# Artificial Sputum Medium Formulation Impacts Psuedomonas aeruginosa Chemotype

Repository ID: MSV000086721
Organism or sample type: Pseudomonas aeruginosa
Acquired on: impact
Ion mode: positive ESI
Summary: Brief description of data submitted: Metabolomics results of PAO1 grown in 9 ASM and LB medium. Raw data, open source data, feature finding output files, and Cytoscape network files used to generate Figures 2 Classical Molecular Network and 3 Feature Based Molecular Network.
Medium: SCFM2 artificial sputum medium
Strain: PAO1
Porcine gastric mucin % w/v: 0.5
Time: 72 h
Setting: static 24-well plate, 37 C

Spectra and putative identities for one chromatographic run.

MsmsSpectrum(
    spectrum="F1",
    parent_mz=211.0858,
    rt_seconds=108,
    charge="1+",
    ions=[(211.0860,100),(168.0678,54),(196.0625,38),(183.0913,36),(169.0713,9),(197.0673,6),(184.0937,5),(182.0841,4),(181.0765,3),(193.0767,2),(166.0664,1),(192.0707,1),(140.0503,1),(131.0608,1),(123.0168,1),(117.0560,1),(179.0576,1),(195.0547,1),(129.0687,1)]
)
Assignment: Putatively Pyocyanin (C13H10N2O, [M+H]+): Cn1c2cccc(=O)c-2nc2ccccc21. Belongs to Diazanaphthalenes.
Fragment ions: m/z 211.0860 C13H11N2O+ (precursor); m/z 196.0625 C12H8N2O+•; m/z 193.0767 C13H9N2+ (loss of H2O); m/z 183.0913 C12H11N2+ (loss of CO); m/z 181.0765 C12H9N2+ (loss of CH2O); m/z 168.0678 C11H8N2+•

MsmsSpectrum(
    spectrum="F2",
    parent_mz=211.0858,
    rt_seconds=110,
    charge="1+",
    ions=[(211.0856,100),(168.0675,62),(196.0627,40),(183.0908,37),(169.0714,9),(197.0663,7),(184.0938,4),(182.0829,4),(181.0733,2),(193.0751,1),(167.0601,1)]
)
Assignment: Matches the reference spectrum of Pyocyanin. Formula C13H10N2O, ion [M+H]+, structure c1(=O)cccc2n(C)c3ccccc3nc1-2. (Organoheterocyclic compounds > Diazanaphthalenes).
Fragment ions: m/z 211.0856 C13H11N2O+ (precursor); m/z 196.0627 C12H8N2O+•; m/z 193.0751 C13H9N2+ (loss of H2O); m/z 183.0908 C12H11N2+ (loss of CO); m/z 168.0675 C11H8N2+•; m/z 167.0601 C11H7N2+ (loss of C2H4O)

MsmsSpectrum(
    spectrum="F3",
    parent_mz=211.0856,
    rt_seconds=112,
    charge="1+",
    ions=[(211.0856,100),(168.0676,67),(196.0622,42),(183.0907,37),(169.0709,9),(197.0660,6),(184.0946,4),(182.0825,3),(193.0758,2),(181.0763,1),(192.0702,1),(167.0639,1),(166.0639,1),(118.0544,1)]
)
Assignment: [M+H]+ of Pyocyanin (C13H10N2O); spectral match. Cn1c2cccc(=O)c-2nc2ccccc21. Belongs to Organoheterocyclic compounds > Diazanaphthalenes.
Fragment ions: m/z 211.0856 C13H11N2O+ (precursor); m/z 196.0622 C12H8N2O+•; m/z 193.0758 C13H9N2+ (loss of H2O); m/z 183.0907 C12H11N2+ (loss of CO); m/z 181.0763 C12H9N2+ (loss of CH2O); m/z 168.0676 C11H8N2+•

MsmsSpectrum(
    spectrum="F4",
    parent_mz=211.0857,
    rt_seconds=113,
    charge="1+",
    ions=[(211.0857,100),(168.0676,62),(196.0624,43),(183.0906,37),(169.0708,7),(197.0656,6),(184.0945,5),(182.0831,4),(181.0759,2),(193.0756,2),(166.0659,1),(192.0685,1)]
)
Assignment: [M+H]+ of Pyocyanin (C13H10N2O); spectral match. Cn1c2cccc(=O)c-2nc2ccccc21. (Organoheterocyclic compounds / Diazanaphthalenes).
Fragment ions: m/z 211.0857 C13H11N2O+ (precursor); m/z 196.0624 C12H8N2O+•; m/z 193.0756 C13H9N2+ (loss of H2O); m/z 183.0906 C12H11N2+ (loss of CO); m/z 181.0759 C12H9N2+ (loss of CH2O); m/z 168.0676 C11H8N2+•

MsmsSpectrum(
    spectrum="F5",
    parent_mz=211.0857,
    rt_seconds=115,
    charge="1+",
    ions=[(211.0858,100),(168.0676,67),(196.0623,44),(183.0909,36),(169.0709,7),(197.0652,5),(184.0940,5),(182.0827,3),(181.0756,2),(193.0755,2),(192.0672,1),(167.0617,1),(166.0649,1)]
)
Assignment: [M+H]+ of Pyocyanin (C13H10N2O); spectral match. Cn1c2cccc(=O)c-2nc2ccccc21. Class: Diazanaphthalenes.
Fragment ions: m/z 211.0858 C13H11N2O+ (precursor); m/z 196.0623 C12H8N2O+•; m/z 193.0755 C13H9N2+ (loss of H2O); m/z 183.0909 C12H11N2+ (loss of CO); m/z 181.0756 C12H9N2+ (loss of CH2O); m/z 168.0676 C11H8N2+•

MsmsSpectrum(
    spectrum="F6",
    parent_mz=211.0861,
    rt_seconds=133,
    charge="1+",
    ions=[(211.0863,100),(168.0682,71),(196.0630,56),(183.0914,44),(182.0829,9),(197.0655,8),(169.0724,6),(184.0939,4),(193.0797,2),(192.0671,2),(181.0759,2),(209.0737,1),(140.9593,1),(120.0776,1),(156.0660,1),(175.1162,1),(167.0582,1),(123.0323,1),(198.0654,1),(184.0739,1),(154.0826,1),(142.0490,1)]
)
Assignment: Putatively Pyocyanin (C13H10N2O, [M+H]+): c12cccc(=O)c-1nc1ccccc1n2C. Compound class: Diazanaphthalenes.
Fragment ions: m/z 211.0863 C13H11N2O+ (precursor); m/z 196.0630 C12H8N2O+•; m/z 183.0914 C12H11N2+ (loss of CO); m/z 182.0829 C12H10N2+•; m/z 181.0759 C12H9N2+ (loss of CH2O); m/z 168.0682 C11H8N2+•

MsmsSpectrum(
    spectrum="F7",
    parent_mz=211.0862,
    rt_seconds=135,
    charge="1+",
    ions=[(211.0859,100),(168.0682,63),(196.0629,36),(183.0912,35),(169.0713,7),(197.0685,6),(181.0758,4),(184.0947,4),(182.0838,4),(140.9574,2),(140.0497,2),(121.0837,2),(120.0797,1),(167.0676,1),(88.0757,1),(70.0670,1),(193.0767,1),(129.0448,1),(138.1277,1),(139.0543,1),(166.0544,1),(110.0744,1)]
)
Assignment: Putatively Pyocyanin (C13H10N2O, [M+H]+): Cn1c2cccc(=O)c-2nc2ccccc21. Compound class: Diazanaphthalenes.
Fragment ions: m/z 211.0859 C13H11N2O+ (precursor); m/z 196.0629 C12H8N2O+•; m/z 193.0767 C13H9N2+ (loss of H2O); m/z 183.0912 C12H11N2+ (loss of CO); m/z 181.0758 C12H9N2+ (loss of CH2O); m/z 168.0682 C11H8N2+•

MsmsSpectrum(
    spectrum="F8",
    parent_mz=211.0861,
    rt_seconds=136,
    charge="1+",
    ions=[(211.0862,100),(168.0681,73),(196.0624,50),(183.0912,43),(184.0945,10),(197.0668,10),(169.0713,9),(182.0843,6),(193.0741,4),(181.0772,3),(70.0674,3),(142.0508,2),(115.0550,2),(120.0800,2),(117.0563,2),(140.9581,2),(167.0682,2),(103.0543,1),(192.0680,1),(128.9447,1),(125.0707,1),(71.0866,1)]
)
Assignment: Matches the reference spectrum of Pyocyanin. Formula C13H10N2O, ion [M+H]+, structure Cn1c2cccc(=O)c-2nc2ccccc21. Class: Organoheterocyclic compounds > Diazanaphthalenes.
Fragment ions: m/z 211.0862 C13H11N2O+ (precursor); m/z 196.0624 C12H8N2O+•; m/z 183.0912 C12H11N2+ (loss of CO); m/z 168.0681 C11H8N2+•

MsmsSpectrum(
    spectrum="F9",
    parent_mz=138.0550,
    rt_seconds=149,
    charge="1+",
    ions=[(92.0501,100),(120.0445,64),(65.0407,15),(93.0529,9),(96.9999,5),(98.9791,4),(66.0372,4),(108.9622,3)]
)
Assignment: Composition C7H8NO2+; not identified further. Likely class: Benzene and substituted derivatives. (p = 1.00).
Fragment ions: m/z 120.0445 C7H6NO+ (loss of H2O); m/z 92.0501 C6H6N+ (loss of CH2O2)

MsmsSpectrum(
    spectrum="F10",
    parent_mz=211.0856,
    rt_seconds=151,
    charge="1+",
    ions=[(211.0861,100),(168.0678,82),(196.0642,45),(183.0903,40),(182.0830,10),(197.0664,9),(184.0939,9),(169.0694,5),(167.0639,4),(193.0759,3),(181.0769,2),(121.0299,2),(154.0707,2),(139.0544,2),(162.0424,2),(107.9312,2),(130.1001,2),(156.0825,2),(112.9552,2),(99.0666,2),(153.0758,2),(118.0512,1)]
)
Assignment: [M+H]+, C13H10N2O, Cn1c2cccc(=O)c-2nc2ccccc21, Pyocyanin [level 2]. Compound class: Organoheterocyclic compounds > Diazanaphthalenes.
Fragment ions: m/z 211.0861 C13H11N2O+ (precursor); m/z 196.0642 C12H8N2O+•; m/z 193.0759 C13H9N2+ (loss of H2O); m/z 182.0830 C12H10N2+•; m/z 181.0769 C12H9N2+ (loss of CH2O); m/z 168.0678 C11H8N2+•

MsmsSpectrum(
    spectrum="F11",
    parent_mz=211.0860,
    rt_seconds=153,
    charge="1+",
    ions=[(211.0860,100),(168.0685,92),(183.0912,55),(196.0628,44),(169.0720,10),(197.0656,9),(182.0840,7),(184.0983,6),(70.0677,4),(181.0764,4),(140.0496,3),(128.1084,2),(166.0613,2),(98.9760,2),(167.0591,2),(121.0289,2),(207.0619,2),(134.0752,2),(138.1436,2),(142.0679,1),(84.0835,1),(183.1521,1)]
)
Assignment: [M+H]+ of Pyocyanin (C13H10N2O); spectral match. Cn1c2cccc(=O)c-2nc2ccccc21. Belongs to Organoheterocyclic compounds > Diazanaphthalenes.
Fragment ions: m/z 211.0860 C13H11N2O+ (precursor); m/z 196.0628 C12H8N2O+•; m/z 183.0912 C12H11N2+ (loss of CO); m/z 181.0764 C12H9N2+ (loss of CH2O); m/z 168.0685 C11H8N2+•

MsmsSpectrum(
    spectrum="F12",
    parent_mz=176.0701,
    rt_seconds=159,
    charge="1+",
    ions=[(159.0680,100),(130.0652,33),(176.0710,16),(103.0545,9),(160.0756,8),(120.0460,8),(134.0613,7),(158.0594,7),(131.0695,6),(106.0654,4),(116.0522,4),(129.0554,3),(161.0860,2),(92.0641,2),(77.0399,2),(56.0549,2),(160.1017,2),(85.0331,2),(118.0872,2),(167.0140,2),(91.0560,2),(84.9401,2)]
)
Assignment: Ion C10H10NO2+, likely [M+H]+ of C10H9NO2; structure open. Likely class: Quinolines and derivatives. (p = 0.97).
Ranked candidates for C10H9NO2 [M+H]+: 1-hydroxy-2-methylquinolin-4-one, Cc1cc(=O)c2ccccc2n1O (0.46); other (0.54)
Fragment ions: m/z 176.0710 C10H10NO2+ (precursor); m/z 159.0680 C10H9NO+•; m/z 158.0594 C10H8NO+ (loss of H2O); m/z 130.0652 C9H8N+ (loss of CH2O2); m/z 106.0654 C7H8N+ (loss of C3H2O2); m/z 103.0545 C8H7+ (loss of C2H3NO2)

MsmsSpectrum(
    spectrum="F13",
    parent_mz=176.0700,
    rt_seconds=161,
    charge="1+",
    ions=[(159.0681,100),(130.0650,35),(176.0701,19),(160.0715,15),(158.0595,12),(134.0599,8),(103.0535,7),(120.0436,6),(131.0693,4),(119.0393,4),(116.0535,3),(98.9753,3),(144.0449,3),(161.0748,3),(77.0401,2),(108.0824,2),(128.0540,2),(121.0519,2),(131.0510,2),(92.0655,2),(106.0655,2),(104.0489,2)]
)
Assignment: Ion C10H10NO2+, likely [M+H]+ of C10H9NO2; structure open. Likely class: Quinolines and derivatives. (p = 0.97).
Ranked candidates for C10H9NO2 [M+H]+: 1-hydroxy-2-methylquinolin-4-one, Cc1cc(=O)c2ccccc2n1O (0.46); other (0.54)
Fragment ions: m/z 176.0701 C10H10NO2+ (precursor); m/z 159.0681 C10H9NO+•; m/z 158.0595 C10H8NO+ (loss of H2O); m/z 134.0599 C8H8NO+ (loss of C2H2O); m/z 130.0650 C9H8N+ (loss of CH2O2); m/z 120.0436 C7H6NO+ (loss of C3H4O); m/z 103.0535 C8H7+ (loss of C2H3NO2)

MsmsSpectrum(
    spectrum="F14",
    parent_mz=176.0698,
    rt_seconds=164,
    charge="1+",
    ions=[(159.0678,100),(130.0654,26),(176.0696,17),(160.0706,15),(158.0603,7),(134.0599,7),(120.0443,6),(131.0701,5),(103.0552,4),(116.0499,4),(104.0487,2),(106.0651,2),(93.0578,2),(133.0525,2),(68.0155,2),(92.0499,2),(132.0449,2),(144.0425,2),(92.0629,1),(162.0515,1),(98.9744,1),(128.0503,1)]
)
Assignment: Ion C10H10NO2+, likely [M+H]+ of C10H9NO2; structure open. Likely class: Quinolines and derivatives. (p = 0.98).
Ranked candidates for C10H9NO2 [M+H]+: 1-hydroxy-2-methylquinolin-4-one, Cc1cc(=O)c2ccccc2n1O (0.46); other (0.54)
Fragment ions: m/z 176.0696 C10H10NO2+ (precursor); m/z 159.0678 C10H9NO+•; m/z 158.0603 C10H8NO+ (loss of H2O); m/z 134.0599 C8H8NO+ (loss of C2H2O); m/z 130.0654 C9H8N+ (loss of CH2O2); m/z 120.0443 C7H6NO+ (loss of C3H4O)

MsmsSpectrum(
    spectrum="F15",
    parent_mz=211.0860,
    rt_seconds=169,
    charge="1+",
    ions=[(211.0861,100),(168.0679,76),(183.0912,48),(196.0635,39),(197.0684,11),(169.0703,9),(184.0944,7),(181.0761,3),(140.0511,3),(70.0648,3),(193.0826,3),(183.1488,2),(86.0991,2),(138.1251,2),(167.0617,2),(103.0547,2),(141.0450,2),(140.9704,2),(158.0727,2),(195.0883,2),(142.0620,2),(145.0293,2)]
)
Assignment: Putatively Pyocyanin (C13H10N2O, [M+H]+): Cn1c2cccc(=O)c-2nc2ccccc21. Compound class: Organoheterocyclic compounds > Diazanaphthalenes.
Fragment ions: m/z 211.0861 C13H11N2O+ (precursor); m/z 196.0635 C12H8N2O+•; m/z 183.0912 C12H11N2+ (loss of CO); m/z 181.0761 C12H9N2+ (loss of CH2O); m/z 168.0679 C11H8N2+•

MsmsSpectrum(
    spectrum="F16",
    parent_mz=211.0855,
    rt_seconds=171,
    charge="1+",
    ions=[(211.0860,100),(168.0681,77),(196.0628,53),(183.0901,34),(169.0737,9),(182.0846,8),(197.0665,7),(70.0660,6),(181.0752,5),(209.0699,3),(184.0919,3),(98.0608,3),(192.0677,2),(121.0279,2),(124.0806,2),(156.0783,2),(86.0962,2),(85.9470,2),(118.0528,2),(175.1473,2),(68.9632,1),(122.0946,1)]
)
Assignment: [M+H]+ of Pyocyanin (C13H10N2O); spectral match. Cn1c2cccc(=O)c-2nc2ccccc21. Class: Organoheterocyclic compounds / Diazanaphthalenes.
Fragment ions: m/z 211.0860 C13H11N2O+ (precursor); m/z 196.0628 C12H8N2O+•; m/z 182.0846 C12H10N2+•; m/z 181.0752 C12H9N2+ (loss of CH2O); m/z 168.0681 C11H8N2+•

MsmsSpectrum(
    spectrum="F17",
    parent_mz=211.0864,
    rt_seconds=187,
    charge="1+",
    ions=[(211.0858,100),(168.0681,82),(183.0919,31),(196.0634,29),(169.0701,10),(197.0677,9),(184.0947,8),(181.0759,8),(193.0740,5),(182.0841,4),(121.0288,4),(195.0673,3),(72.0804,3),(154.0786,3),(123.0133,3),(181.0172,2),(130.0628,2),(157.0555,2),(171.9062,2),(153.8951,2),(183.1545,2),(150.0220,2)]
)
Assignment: Pyocyanin, C13H10N2O, [M+H]+, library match (level 2). SMILES Cn1c2cccc(=O)c-2nc2ccccc21 Isomers are not excluded. (Diazanaphthalenes).
Fragment ions: m/z 211.0858 C13H11N2O+ (precursor); m/z 196.0634 C12H8N2O+•; m/z 183.0919 C12H11N2+ (loss of CO); m/z 181.0759 C12H9N2+ (loss of CH2O); m/z 168.0681 C11H8N2+•

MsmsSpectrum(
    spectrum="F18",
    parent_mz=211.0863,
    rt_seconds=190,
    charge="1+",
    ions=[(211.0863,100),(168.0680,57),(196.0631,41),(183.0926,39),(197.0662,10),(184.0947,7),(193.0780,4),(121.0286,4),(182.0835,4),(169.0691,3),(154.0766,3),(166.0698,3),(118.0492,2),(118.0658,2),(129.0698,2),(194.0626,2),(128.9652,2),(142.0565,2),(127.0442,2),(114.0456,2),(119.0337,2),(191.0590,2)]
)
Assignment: Neutral formula C13H10N2O ([M+H]+); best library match Pyocyanin, SMILES Cn1c2cccc(=O)c-2nc2ccccc21. (Organoheterocyclic compounds / Diazanaphthalenes).
Fragment ions: m/z 211.0863 C13H11N2O+ (precursor); m/z 196.0631 C12H8N2O+•; m/z 183.0926 C12H11N2+ (loss of CO); m/z 168.0680 C11H8N2+•

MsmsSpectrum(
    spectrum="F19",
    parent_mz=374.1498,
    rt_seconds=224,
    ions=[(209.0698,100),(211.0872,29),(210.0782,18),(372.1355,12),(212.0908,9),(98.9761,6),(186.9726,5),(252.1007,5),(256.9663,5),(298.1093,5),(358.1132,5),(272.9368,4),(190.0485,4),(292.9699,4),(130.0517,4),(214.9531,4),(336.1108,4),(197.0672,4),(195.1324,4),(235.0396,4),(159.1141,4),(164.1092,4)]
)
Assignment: Unknown.

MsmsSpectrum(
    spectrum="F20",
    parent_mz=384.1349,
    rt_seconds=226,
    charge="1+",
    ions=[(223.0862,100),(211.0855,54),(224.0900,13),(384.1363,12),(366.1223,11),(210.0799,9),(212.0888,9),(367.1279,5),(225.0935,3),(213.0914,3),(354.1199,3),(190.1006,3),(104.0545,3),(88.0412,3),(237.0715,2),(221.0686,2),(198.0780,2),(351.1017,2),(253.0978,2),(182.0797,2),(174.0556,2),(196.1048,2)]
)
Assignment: Level 4: C18H20F3N3OS | [M+H]+.
Fragment ions: m/z 384.1363 C18H21F3N3OS+ (precursor); m/z 366.1223 C18H19F3N3S+ (loss of H2O); m/z 223.0862 C14H11N2O+; m/z 211.0855 C13H11N2O+

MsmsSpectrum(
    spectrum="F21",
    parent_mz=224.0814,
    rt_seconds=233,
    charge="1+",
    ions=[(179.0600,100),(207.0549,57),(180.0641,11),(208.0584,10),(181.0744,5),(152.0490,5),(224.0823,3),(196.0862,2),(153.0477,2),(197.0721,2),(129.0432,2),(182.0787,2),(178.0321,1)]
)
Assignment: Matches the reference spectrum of phenazine-1-carboxamide. Formula C13H9N3O, ion [M+H]+, structure NC(=O)c1cccc2nc3ccccc3nc12. Compound class: Organoheterocyclic compounds / Diazanaphthalenes.
Fragment ions: m/z 224.0823 C13H10N3O+ (precursor); m/z 207.0549 C13H7N2O+ (loss of NH3); m/z 179.0600 C12H7N2+ (loss of CH3NO); m/z 152.0490 C11H6N+ (loss of C2H4N2O)

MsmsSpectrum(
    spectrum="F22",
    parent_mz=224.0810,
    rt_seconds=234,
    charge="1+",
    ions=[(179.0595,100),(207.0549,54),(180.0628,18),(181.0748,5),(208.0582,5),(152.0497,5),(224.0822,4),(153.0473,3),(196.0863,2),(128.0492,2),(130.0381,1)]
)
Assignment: Level 3: C13H9N3O | [M+H]+ | phenazine-1-carboxamide or isomer | NC(=O)c1cccc2nc3ccccc3nc12. Compound class: Diazanaphthalenes.
Fragment ions: m/z 224.0822 C13H10N3O+ (precursor); m/z 207.0549 C13H7N2O+ (loss of NH3); m/z 179.0595 C12H7N2+ (loss of CH3NO); m/z 152.0497 C11H6N+ (loss of C2H4N2O); m/z 128.0492 C9H6N+ (loss of C4H4N2O)

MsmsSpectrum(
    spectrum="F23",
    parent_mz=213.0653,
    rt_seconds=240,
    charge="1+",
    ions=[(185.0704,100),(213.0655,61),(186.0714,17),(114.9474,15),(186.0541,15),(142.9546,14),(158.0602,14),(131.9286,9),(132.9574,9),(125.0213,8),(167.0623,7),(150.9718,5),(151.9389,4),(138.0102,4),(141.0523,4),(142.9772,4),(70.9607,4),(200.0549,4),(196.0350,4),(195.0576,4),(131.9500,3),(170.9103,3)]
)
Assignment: Ion C12H9N2O2+, likely [M+H]+ of C12H8N2O2; structure open. (p = 0.96).
Ranked candidates for C12H8N2O2 [M+H]+: 2-Amino-3H-phenoxazin-3-one, Nc1cc2nc3ccccc3oc-2cc1=O (0.33); other (0.67)
Fragment ions: m/z 213.0655 C12H9N2O2+ (precursor); m/z 186.0541 C11H8NO2+ (loss of HCN); m/z 185.0704 C11H9N2O+ (loss of CO); m/z 158.0602 C10H8NO+ (loss of C2HNO)

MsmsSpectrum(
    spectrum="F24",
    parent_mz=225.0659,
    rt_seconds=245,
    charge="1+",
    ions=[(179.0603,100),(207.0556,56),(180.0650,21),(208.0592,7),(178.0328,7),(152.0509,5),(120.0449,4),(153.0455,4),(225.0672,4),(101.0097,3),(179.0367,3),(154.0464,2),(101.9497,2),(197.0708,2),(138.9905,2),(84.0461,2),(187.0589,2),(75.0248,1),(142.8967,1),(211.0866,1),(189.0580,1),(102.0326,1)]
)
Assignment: Level 2: phenazine-1-carboxylic acid | C13H8N2O2 | [M+H]+ | O=C(O)c1cccc2nc3ccccc3nc12. Class: Organoheterocyclic compounds / Diazanaphthalenes.
Fragment ions: m/z 225.0672 C13H9N2O2+ (precursor); m/z 207.0556 C13H7N2O+ (loss of H2O); m/z 197.0708 C12H9N2O+ (loss of CO); m/z 179.0603 C12H7N2+ (loss of CH2O2)

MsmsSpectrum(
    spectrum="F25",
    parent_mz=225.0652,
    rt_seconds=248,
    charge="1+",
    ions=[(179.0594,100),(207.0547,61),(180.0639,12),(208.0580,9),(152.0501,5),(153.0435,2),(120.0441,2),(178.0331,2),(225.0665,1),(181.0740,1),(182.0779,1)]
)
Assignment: Neutral formula C13H8N2O2 ([M+H]+); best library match phenazine-1-carboxylic acid, SMILES O=C(O)c1cccc2nc3ccccc3nc12. Belongs to Organoheterocyclic compounds > Diazanaphthalenes.
Fragment ions: m/z 225.0665 C13H9N2O2+ (precursor); m/z 207.0547 C13H7N2O+ (loss of H2O); m/z 179.0594 C12H7N2+ (loss of CH2O2); m/z 152.0501 C11H6N+ (loss of C2H3NO2)
